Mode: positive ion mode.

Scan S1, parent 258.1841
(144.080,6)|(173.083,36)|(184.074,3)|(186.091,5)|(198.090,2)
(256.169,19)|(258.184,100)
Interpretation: Formula C17H23NO, ion [M+H]+. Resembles HMHQ (CCCCCCCc1nc2ccccc2c(O)c1C) but not peak for peak; possibly an isomer. tR 597 s.
Assigned peaks: m/z 258.184 precursor; m/z 186.091 C12H12NO+ loss of C5H12; m/z 173.083 C11H11NO+•; m/z 144.080 C10H10N+

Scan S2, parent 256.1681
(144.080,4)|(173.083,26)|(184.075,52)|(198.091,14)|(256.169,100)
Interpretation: The ion is best explained as C17H22NO+. tR 601 s.
Assigned peaks: m/z 256.169 precursor; m/z 198.091 C13H12NO+ loss of C4H10; m/z 184.075 C12H10NO+ loss of C5H12; m/z 173.083 C11H11NO+•; m/z 144.080 C10H10N+

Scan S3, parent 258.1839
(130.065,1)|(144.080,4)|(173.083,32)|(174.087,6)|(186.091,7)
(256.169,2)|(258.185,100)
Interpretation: Level 2: HMHQ | C17H23NO | [M+H]+ | CCCCCCCc1nc2ccccc2c(O)c1C. Compound class: Organoheterocyclic compounds / Quinolines and derivatives. tR 587 s.
Assigned peaks: m/z 258.185 precursor; m/z 186.091 C12H12NO+ (*CCc1nc2ccccc2c(O)c1C); m/z 173.083 C11H11NO+•; m/z 144.080 C10H10N+; m/z 130.065 C9H8N+

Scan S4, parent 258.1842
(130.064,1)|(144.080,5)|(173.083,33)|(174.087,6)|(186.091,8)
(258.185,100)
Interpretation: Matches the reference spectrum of HMHQ. Formula C17H23NO, ion [M+H]+, structure CCCCCCCc1nc2ccccc2c(O)c1C. tR 590 s.
Assigned peaks: m/z 258.185 precursor; m/z 186.091 C12H12NO+ (*CCc1nc2ccccc2c(O)c1C); m/z 173.083 C11H11NO+•; m/z 144.080 C10H10N+; m/z 130.064 C9H8N+

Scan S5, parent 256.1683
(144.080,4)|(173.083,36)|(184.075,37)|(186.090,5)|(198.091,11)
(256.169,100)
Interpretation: Level 3: C17H21NO | [M+H]+ | 2-(2-Heptenyl)-3-methyl-4-quinolinol or isomer | CCCCC=CCc1[nH]c2ccccc2c(=O)c1C. tR 600 s.
Assigned peaks: m/z 256.169 precursor; m/z 198.091 C13H12NO+ loss of C4H10; m/z 186.090 C12H12NO+ loss of C5H10; m/z 184.075 C12H10NO+ loss of C5H12; m/z 173.083 C11H11NO+•; m/z 144.080 C10H10N+

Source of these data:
Organism: Burkholderia ambifaria
Mass spectrometer: impact II
Preparation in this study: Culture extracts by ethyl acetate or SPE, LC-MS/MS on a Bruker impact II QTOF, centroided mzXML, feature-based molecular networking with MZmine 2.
Sample metadata: strain: HI4274; time: 48 h; extract: solid-phase extraction; medium: LB
Data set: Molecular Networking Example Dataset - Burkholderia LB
